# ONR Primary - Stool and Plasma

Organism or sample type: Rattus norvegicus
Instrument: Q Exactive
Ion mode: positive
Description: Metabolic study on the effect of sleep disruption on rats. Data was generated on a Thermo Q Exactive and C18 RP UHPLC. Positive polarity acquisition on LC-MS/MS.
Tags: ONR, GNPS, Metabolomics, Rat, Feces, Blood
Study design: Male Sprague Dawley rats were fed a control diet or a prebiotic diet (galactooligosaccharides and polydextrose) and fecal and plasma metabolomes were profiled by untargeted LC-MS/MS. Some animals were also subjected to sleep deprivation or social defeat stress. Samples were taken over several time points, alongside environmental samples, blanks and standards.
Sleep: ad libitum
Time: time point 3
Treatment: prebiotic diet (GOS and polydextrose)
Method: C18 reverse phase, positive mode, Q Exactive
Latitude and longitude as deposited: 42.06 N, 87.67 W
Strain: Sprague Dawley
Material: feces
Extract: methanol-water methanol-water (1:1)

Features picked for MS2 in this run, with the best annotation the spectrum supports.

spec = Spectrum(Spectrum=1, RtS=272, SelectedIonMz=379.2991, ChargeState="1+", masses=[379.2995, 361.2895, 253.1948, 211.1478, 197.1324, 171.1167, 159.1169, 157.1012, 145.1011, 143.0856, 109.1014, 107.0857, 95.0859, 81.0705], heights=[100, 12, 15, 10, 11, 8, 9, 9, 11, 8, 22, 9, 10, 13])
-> Composition C27H39O+; not identified further.

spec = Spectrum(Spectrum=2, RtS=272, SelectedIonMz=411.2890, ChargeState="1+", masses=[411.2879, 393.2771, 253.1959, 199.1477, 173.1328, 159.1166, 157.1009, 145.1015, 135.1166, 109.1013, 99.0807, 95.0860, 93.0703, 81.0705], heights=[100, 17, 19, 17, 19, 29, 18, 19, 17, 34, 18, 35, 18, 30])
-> Fragments: 109.1013 C8H13+, 95.0860 C7H11+, 81.0705 C6H9+. C27H39O3+; most likely C27H42O5 as [M+H-2H2O]+. No structure assigned.

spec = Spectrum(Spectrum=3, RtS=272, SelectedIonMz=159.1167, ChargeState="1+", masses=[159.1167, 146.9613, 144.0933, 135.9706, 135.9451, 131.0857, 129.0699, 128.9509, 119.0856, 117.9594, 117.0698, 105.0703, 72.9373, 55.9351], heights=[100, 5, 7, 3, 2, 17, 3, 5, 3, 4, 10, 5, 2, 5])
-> Composition C12H15+; not identified further.
Candidates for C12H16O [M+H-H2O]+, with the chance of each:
- 4,6-dimethyl-1,2,3,4-tetrahydronaphthalen-1-ol, Cc1ccc2c(c1)C(C)CCC2O 0.09
- 1,6-dimethyl-3,4-dihydro-2H-naphthalen-1-ol, Cc1ccc2c(c1)CCCC2(C)O 0.09
- 4,5-dimethyl-1,2,3,4-tetrahydronaphthalen-1-ol, Cc1cccc2c1C(C)CCC2O 0.05
- 2,2,5-trimethyl-1,3-dihydroinden-1-ol, Cc1ccc2c(c1)CC(C)(C)C2O 0.03
- other 0.74

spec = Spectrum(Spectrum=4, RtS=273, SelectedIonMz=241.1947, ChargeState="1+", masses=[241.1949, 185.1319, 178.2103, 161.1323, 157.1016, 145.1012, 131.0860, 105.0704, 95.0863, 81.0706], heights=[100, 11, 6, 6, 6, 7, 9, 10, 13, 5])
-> Fragments: 185.1319 C14H17+, 157.1016 C12H13+, 145.1012 C11H13+, 131.0860 C10H11+, 105.0704 C8H9+, 95.0863 C7H11+. Composition C18H25+; not identified further.
Candidates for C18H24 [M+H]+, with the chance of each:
- C=CCCCCCC=CC=CC#CC=CC=CC (in silico) 0.15
- other 0.85

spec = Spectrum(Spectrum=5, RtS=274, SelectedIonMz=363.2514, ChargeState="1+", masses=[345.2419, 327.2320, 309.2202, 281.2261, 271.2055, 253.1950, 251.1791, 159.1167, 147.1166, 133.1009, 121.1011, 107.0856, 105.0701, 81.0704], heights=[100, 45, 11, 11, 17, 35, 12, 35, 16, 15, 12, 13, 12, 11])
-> C22H35O4+; most likely C22H34O4 as [M+H]+. No structure assigned.
Candidates, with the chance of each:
- Dinorhyocholic acid, CC(C(=O)O)C1CCC2C3C(O)C(O)C4CC(O)CCC4(C)C3CCC12C as [M+H-H2O]+ 0.12
- CC1C(=O)OC2CC3C4CCC5CC(O)C(O)CC5(C)C4CCC3(C)C21 as [M+H]+ 0.09
- CC(C(=O)O)C1CCC2C3CCC4CC(O)CCC4(C)C3C(=O)CC12C as [M+H]+ 0.08
- Dinoravicholic acid, CC(C(=O)O)C1C(O)CC2C3C(O)CC4CC(O)CCC4(C)C3CCC21C as [M+H-H2O]+ 0.07
- other 0.64

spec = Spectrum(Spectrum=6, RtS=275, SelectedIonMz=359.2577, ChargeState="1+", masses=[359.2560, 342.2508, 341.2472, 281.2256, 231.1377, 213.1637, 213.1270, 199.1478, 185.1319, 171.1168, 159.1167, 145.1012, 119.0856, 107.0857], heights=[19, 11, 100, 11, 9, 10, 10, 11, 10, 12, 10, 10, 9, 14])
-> Composition C23H35O3+; not identified further.

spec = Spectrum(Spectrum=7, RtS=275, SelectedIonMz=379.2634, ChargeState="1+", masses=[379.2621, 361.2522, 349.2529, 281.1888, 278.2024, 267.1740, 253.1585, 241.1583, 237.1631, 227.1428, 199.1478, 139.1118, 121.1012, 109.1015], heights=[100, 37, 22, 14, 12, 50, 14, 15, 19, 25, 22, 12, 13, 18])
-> The ion is best explained as C26H35O2+.

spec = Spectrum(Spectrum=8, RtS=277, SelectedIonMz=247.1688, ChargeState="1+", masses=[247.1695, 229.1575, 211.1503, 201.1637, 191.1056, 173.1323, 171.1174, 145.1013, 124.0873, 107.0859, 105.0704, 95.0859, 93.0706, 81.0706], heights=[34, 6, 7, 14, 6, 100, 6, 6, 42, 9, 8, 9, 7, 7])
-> Composition C16H23O2+; not identified further.

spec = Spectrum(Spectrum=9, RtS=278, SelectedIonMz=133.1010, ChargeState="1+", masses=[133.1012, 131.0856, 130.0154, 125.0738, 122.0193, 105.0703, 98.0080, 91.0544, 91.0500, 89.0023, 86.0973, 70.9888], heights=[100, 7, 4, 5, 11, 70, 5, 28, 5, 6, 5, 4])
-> Composition C10H13+; not identified further. Possibly formed in the source.

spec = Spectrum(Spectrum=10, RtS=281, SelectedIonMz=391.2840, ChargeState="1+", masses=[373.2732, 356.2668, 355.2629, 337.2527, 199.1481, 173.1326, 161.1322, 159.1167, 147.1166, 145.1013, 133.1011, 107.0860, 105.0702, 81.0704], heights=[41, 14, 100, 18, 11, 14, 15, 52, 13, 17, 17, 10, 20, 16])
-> Fragments: 355.2629 C24H35O2+, 159.1167 C12H15+. C24H39O4+; most likely C24H38O4 as [M+H]+. No structure assigned.
Candidates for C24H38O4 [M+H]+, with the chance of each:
- CC(CCC(=O)O)C1CCC2C3CC(=O)C4CC(O)CCC4(C)C3CCC12C 0.09
- 3beta,7beta-Dihydroxychol-5-en-24-oic Acid, CC(CCC(=O)O)C1CCC2C3C(O)C=C4CC(O)CCC4(C)C3CCC12C 0.05
- other 0.86

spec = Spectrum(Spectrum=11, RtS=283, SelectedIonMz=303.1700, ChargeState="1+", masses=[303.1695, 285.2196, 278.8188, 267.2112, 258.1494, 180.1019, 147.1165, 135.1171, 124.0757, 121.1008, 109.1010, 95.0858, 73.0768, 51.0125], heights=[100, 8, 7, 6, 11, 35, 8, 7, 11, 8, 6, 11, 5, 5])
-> Fragments: 180.1019 C10H14NO2+, 95.0858 C7H11+. C17H23N2O3+; most likely C17H22N2O3 as [M+H]+. No structure assigned.

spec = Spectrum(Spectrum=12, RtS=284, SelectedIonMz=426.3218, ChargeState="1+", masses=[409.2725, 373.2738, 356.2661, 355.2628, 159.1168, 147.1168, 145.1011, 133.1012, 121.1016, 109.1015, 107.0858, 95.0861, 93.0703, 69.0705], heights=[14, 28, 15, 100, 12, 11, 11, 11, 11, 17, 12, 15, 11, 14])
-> C24H40O5, [M+NH4]+: cholic acid or an isomer (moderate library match). CC12CCC(O)CC1CC(O)C1C2CC(O)C2(C)C(C(C)CCC(=O)O)CCC12

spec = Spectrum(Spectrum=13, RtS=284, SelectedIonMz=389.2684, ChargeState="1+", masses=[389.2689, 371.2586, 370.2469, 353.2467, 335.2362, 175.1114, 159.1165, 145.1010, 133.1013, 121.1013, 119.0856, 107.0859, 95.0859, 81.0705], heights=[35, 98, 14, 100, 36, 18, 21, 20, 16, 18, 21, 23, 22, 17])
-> Main product ions: 371.2586 C24H35O3+, 353.2467 C24H33O2+, 335.2362 C24H31O+. Composition C24H37O4+; not identified further.
Candidates, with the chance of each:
- 9(11),(5beta)-Cholenic acid-3alpha-ol-12-one, CC(CCC(=O)O)C1CCC2C3CCC4CC(O)CCC4(C)C3=CC(=O)C12C as [M+H]+ 0.06
- 3beta,7alpha,12alpha-Trihydroxychol-5-en-24-oic Acid, CC(CCC(=O)O)C1CCC2C3C(O)C=C4CC(O)CCC4(C)C3CC(O)C12C as [M+H-H2O]+ 0.05
- other 0.89

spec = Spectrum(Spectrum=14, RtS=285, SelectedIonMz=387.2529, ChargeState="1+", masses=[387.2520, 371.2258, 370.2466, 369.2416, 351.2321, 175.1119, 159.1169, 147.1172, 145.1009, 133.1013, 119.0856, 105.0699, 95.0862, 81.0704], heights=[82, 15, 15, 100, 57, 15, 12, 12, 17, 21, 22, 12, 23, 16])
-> Composition C24H35O4+; not identified further.
Candidates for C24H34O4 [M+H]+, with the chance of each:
- CC(CCC(=O)O)C1CCC2C3C(=O)C=C4C=C(O)CCC4(C)C3CCC12C 0.07
- 3,12-Dioxo-5beta-chol-14-en-24-oic Acid, CC(CCC(=O)O)C1CC=C2C3CCC4CC(=O)CCC4(C)C3CC(=O)C21C 0.07
- 7,12-Dioxochol-5-en-24-oic Acid, CC(CCC(=O)O)C1CCC2C3C(=O)C=C4CCCCC4(C)C3CC(=O)C12C 0.05
- other 0.81

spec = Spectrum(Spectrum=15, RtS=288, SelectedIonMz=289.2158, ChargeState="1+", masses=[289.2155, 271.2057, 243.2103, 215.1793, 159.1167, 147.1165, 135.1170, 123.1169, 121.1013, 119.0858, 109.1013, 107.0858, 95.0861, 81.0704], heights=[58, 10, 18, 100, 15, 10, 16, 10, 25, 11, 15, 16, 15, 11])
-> Composition C19H29O2+; not identified further.

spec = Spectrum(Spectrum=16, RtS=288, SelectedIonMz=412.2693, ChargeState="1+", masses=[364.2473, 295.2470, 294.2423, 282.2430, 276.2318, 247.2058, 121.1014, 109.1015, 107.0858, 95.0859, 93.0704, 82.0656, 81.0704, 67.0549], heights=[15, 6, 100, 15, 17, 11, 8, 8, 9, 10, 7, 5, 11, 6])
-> Composition C22H38NO6+; not identified further.

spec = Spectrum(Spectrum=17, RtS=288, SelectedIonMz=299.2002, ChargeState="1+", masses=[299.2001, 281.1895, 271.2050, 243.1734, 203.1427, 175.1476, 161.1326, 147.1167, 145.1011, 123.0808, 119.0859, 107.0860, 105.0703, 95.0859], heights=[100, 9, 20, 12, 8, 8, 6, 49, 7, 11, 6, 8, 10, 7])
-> Composition C20H27O2+; not identified further.

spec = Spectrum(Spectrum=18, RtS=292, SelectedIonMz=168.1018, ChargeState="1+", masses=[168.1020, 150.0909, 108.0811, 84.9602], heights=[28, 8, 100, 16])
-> C9H14NO2+; most likely C9H13NO2 as [M+H]+. No structure assigned.

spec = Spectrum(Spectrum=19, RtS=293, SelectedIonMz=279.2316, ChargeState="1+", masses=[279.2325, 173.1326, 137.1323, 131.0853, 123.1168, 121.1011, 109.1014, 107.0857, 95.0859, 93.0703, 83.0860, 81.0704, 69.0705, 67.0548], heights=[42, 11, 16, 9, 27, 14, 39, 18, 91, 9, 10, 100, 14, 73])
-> Composition C18H31O2+; not identified further.

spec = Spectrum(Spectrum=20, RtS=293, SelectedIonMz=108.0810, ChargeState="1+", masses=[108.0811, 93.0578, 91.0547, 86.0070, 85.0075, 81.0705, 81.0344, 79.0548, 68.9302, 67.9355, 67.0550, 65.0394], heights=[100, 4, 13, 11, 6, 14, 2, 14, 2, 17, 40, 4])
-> Composition C7H10N+; not identified further.

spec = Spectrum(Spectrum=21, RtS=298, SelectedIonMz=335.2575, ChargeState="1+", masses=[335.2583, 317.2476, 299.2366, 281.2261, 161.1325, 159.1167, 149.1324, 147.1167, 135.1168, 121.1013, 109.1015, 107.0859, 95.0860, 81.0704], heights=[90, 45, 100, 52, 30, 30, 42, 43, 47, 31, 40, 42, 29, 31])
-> Fragment formulas: 299.2366 C21H31O+, 281.2261 C21H29+, 135.1168 C10H15+. C21H34O3, [M+H]+: 11-Keto-pregnanediol or an isomer (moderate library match). CC(O)C1CCC2C3CCC4CC(O)CCC4(C)C3C(=O)CC12C

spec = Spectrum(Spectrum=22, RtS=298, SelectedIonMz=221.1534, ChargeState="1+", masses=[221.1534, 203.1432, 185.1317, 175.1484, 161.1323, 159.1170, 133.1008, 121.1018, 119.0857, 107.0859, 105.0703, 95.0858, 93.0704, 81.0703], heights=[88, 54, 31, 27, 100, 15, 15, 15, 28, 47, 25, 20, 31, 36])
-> Composition C14H21O2+; not identified further.

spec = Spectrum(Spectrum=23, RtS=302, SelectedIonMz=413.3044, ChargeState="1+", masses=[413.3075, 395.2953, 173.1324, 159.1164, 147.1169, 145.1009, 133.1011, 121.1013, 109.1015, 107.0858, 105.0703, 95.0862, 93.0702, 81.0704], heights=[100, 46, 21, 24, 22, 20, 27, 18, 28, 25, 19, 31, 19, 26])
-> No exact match. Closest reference: 9-acetyl-17-hydroxy-10,14-dimethyl-20-oxahexacyclo[11.9.0.0<2,10>.0<4,9>.0<14, 19>.0<19,21>]docosane, CC(=O)C12CCCCC1CC1C3CC4OC45CC(O)CCC5(C)C3CCC12C ([M+H-H2O]+ 369.2788), shifted by +44.0262 (+C2H4O). (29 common, 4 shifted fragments) That gives C27H41O3+. Treat the relationship as a lead only.

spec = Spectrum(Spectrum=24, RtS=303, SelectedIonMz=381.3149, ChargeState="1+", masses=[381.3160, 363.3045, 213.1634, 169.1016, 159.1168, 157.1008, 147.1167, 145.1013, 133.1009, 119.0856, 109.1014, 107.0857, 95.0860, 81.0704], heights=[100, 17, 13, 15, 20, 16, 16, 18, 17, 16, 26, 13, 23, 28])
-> Composition C27H41O+; not identified further.

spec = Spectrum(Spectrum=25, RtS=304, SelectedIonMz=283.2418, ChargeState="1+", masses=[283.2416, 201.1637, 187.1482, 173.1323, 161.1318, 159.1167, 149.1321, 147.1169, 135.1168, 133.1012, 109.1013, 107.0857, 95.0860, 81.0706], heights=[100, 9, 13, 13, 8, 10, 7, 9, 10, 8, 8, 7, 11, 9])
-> Fragment formulas: 187.1482 C14H19+, 173.1323 C13H17+, 159.1167 C12H15+, 147.1169 C11H15+, 135.1168 C10H15+, 95.0860 C7H11+. Composition C21H31+; not identified further.
Candidates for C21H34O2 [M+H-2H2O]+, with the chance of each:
- C=CC1CCC2C3C(O)CC4CC(O)CCC4(C)C3CCC12C 0.13
- C=CC1CCC2C3CCC4CC(O)CCC4(C)C3CC(O)C12C 0.07
- other 0.80

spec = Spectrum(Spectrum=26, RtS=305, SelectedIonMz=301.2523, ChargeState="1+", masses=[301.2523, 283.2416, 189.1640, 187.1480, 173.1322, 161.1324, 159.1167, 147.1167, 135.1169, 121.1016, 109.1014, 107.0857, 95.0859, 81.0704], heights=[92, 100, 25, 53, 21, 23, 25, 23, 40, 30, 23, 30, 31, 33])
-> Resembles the [M+H-H2O]+ spectrum of Androsterone (CC12CCC3C(CCC4CC(O)CCC43C)C1CCC2=O, m/z 273.2213); the precursor differs by +C2H4. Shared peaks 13, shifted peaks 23. That gives C21H33O+. The link is tentative.

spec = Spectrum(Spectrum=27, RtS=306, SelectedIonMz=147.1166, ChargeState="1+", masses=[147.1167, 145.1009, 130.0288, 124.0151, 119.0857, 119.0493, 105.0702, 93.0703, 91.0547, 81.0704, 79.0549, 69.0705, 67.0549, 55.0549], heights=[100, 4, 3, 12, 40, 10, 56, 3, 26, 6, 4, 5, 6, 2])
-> Composition C11H15+; not identified further.

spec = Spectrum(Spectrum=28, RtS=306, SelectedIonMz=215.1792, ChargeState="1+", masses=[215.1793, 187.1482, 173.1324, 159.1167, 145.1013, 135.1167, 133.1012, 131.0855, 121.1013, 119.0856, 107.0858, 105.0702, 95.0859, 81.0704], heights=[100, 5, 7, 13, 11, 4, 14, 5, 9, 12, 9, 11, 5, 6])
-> Composition C16H23+; not identified further. Possibly formed in the source.

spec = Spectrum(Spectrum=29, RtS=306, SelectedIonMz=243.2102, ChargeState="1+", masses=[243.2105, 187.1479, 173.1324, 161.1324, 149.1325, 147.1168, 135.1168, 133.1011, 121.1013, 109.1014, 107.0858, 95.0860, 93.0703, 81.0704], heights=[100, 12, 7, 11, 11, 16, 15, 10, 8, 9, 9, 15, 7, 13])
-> Composition C18H27+; not identified further.

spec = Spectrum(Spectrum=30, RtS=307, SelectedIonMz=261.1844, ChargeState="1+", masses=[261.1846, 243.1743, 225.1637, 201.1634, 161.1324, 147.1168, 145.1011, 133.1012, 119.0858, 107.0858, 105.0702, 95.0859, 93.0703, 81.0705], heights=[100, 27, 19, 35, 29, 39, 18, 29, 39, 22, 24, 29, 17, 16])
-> Assigned ions: 147.1168 C11H15+, 119.0858 C9H11+. Composition C17H25O2+; not identified further.

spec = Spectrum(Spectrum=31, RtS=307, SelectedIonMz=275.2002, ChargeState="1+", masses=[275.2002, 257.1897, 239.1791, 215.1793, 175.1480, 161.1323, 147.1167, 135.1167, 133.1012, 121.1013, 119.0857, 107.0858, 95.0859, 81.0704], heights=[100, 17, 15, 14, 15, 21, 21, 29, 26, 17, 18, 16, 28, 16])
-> Composition C18H27O2+; not identified further.

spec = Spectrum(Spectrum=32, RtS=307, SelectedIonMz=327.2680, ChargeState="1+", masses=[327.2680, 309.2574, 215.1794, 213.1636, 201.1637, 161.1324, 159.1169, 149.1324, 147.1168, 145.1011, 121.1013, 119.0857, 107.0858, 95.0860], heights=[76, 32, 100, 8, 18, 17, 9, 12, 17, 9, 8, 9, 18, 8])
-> Composition C23H35O+; not identified further.
Candidates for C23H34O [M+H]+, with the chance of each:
- C=C1C=CCC23CCC4C(CCC5CC(O)CCC54C)C2CCC13 0.07
- C#CC(C)C1CCC2C3CC=C4CC(O)CCC4(C)C3CCC12C 0.06
- CC1CC(O)CC2CCC3=C4CCC5CCCCC5C4=CCC3C12 0.03
- other 0.84

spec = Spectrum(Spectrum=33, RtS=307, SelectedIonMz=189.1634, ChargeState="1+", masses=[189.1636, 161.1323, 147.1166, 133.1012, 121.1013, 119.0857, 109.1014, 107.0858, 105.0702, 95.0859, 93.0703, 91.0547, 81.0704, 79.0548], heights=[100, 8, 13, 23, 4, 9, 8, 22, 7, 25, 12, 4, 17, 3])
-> Composition C14H21+; not identified further.
